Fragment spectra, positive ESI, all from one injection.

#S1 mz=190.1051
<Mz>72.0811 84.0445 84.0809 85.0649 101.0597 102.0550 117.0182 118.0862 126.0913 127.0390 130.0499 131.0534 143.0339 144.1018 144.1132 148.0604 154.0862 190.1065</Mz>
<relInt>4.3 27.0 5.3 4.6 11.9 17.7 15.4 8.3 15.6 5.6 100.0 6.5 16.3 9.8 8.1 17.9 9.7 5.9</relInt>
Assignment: Ion formula C8H16NO4+; adduct and structure open. Class: Carboxylic acids and derivatives. Confidence 0.91. Observed at 0.4 min.
Fragment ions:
72.0811 C4H10N+
84.0445 C4H6NO+
84.0809 C5H10N+
85.0649 C5H9O+
101.0597 C5H9O2+ (C3H7NO2 lost)
102.0550 C4H8NO2+ (C4H8O2 lost)
117.0182 C4H5O4+ (C4H11N lost)
118.0862 C5H12NO2+ (C3H4O2 lost)
126.0913 C7H12NO+ (CH2O2 + H2O lost)
127.0390 C6H7O3+ (C2H9NO lost)
130.0499 C5H8NO3+ (C3H8O lost)
144.1018 C7H14NO2+ (CH2O2 lost)
148.0604 C5H10NO4+ (C3H6 lost)
154.0862 C8H12NO2+ (2 H2O lost)
190.1065 C8H16NO4+ precursor

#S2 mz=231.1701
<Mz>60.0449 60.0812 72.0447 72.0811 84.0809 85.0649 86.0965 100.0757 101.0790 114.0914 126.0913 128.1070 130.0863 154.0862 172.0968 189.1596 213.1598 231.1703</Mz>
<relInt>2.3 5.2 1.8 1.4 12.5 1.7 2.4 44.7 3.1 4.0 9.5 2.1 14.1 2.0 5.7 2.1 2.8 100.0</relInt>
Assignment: Ion formula C11H23N2O3+; adduct and structure open. Class: Carboxylic acids and derivatives. Confidence 1.00. Observed at 0.3 min.
Fragment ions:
60.0449 C2H6NO+
60.0812 C3H10N+
84.0809 C5H10N+
86.0965 C5H12N+
100.0757 C5H10NO+
114.0914 C6H12NO+
126.0913 C7H12NO+
128.1070 C7H14NO+
130.0863 C6H12NO2+
154.0862 C8H12NO2+ (C3H11NO lost)
172.0968 C8H14NO3+ (C3H9N lost)
189.1596 C9H21N2O2+ (C2H2O lost)
213.1598 C11H21N2O2+ (H2O lost)
231.1703 C11H23N2O3+ precursor
Possible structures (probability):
2-acetamido-6-(propylamino)hexanoic acid, CCCNCCCCC(NC(C)=O)C(=O)O as [M+H]+: 0.09
(5-acetamido-5-carboxypentyl)-trimethylazanium, CC(=O)NC(CCCC[N+](C)(C)C)C(=O)O as [M]+: 0.08
not listed: 0.83

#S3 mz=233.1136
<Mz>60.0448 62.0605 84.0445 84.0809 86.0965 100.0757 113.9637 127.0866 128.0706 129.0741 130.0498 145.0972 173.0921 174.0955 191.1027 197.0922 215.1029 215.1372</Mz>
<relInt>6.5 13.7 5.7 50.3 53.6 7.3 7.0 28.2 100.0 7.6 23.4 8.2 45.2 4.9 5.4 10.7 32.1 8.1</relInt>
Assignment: Likely formula C9H16N2O5 ([M+H]+, ion C9H17N2O5+). Class: Carboxylic acids and derivatives. Confidence 0.97. Observed at 0.4 min.
Fragment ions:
60.0448 C2H6NO+
62.0605 C2H8NO+
84.0445 C4H6NO+
84.0809 C5H10N+
86.0965 C5H12N+
100.0757 C5H10NO+
127.0866 C6H11N2O+
128.0706 C6H10NO2+
130.0498 C5H8NO3+
145.0972 C6H13N2O2+ (C3H4O3 lost)
173.0921 C7H13N2O3+ (C2H4O2 lost)
191.1027 C7H15N2O4+ (C2H2O lost)
197.0922 C9H13N2O3+ (2 H2O lost)
215.1029 C9H15N2O4+ (H2O lost)
Possible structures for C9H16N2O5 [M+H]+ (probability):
2-acetamido-5-(2-hydroxyethylamino)-5-oxopentanoic acid, CC(=O)NC(CCC(=O)NCCO)C(=O)O (in silico): 0.19
not listed: 0.81

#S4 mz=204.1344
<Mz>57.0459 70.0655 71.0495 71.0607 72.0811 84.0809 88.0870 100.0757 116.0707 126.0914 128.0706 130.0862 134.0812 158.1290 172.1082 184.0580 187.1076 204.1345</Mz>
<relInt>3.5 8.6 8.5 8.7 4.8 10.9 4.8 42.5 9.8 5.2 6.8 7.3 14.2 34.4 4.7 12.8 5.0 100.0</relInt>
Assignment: Likely formula C8H17N3O3 ([M+H]+, ion C8H18N3O3+). Confidence 0.91. Observed at 0.3 min.
Fragment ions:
70.0655 C4H8N+
71.0495 C4H7O+
71.0607 C3H7N2+
72.0811 C4H10N+
84.0809 C5H10N+
88.0870 C3H10N3+
100.0757 C5H10NO+
116.0707 C5H10NO2+ (C3H8N2O lost)
126.0914 C7H12NO+ (CH6N2O2 lost)
128.0706 C6H10NO2+ (C2H8N2O lost)
130.0862 C6H12NO2+ (C2H6N2O lost)
134.0812 C5H12NO3+ (C3H6N2 lost)
158.1290 C7H16N3O+ (CH2O2 lost)
172.1082 C7H14N3O2+ (CH4O lost)
187.1076 C8H15N2O3+ (NH3 lost)
204.1345 C8H18N3O3+ precursor

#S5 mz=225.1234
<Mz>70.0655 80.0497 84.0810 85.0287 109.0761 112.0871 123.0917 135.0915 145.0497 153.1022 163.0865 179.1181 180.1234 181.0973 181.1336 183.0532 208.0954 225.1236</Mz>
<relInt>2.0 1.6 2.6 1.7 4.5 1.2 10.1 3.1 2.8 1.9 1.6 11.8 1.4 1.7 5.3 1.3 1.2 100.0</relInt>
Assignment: Likely formula C11H16N2O3 ([M+H]+, ion C11H17N2O3+). Confidence 0.82. Observed at 0.4 min.
Fragment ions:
70.0655 C4H8N+
80.0497 C5H6N+
84.0810 C5H10N+
85.0287 C4H5O2+
109.0761 C6H9N2+
123.0917 C7H11N2+
135.0915 C8H11N2+ (C3H6O3 lost)
153.1022 C8H13N2O+ (C3H4O2 lost)
163.0865 C9H11N2O+ (C2H6O2 lost)
179.1181 C10H15N2O+ (CH2O2 lost)
181.0973 C9H13N2O2+ (C2H4O lost)
181.1336 C10H17N2O+ (CO2 lost)
208.0954 C11H14NO3+ (NH3 lost)
225.1236 C11H17N2O3+ precursor

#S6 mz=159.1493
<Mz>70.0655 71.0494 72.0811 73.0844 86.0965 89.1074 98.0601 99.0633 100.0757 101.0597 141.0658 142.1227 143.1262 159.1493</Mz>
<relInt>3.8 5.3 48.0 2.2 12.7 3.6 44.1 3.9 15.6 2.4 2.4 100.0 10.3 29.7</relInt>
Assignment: Likely formula C8H18N2O ([M+H]+, ion C8H19N2O+). Class: Carboximidic acids and derivatives. Confidence 0.96. Observed at 0.4 min.
Fragment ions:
71.0494 C4H7O+ (C4H12N2 lost)
72.0811 C4H10N+ (C4H9NO lost)
86.0965 C5H12N+ (C3H7NO lost)
100.0757 C5H10NO+ (C3H9N lost)
142.1227 C8H16NO+ (NH3 lost)
159.1493 C8H19N2O+ precursor
Possible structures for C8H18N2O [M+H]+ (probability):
CCC=C(O)NCCCCN (in silico): 0.12
not listed: 0.88

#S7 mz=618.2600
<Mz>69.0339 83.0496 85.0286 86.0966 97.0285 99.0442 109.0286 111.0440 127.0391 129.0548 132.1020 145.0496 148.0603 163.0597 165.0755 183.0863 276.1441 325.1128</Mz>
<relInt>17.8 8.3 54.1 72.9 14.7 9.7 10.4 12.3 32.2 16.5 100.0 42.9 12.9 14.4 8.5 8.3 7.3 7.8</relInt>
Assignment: Ion formula C24H44NO17+; adduct and structure open. Class: Organooxygen compounds. Confidence 0.97. Observed at 0.4 min.
Fragment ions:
69.0339 C4H5O+
83.0496 C5H7O+
85.0286 C4H5O2+
86.0966 C5H12N+
97.0285 C5H5O2+
99.0442 C5H7O2+
109.0286 C6H5O2+
111.0440 C6H7O2+
127.0391 C6H7O3+
129.0548 C6H9O3+
132.1020 C6H14NO2+
145.0496 C6H9O4+
148.0603 C5H10NO4+
163.0597 C6H11O5+
165.0755 C6H13O5+
183.0863 C6H15O6+
276.1441 C12H22NO6+
325.1128 C12H21O10+

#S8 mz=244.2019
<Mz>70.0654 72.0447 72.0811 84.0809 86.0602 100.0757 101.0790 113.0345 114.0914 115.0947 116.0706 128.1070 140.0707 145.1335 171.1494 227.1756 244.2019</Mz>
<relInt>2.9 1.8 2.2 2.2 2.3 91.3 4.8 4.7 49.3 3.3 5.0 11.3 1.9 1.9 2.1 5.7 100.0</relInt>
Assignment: Ion formula C12H26N3O2+; adduct and structure open. Class: Carboxylic acids and derivatives. Confidence 1.00. Observed at 0.4 min.
Fragment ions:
100.0757 C5H10NO+
113.0345 C4H5N2O2+
114.0914 C6H12NO+
116.0706 C5H10NO2+
128.1070 C7H14NO+
227.1756 C12H23N2O2+ (NH3 lost)
244.2019 C12H26N3O2+ precursor

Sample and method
Organism or sample type: Rattus norvegicus
Instrument: Q Exactive
Preparation in this study: Fecal pellets (50 mg) extracted with 50% MeOH, bead homogenized, lyophilized, resuspended in 50% MeOH; Vanquish UHPLC Kinetex C18, Q Exactive, positive mode, MS/MS.
Material: feces
Title: ONR RatStudy
Tags: Sleep Deprivation
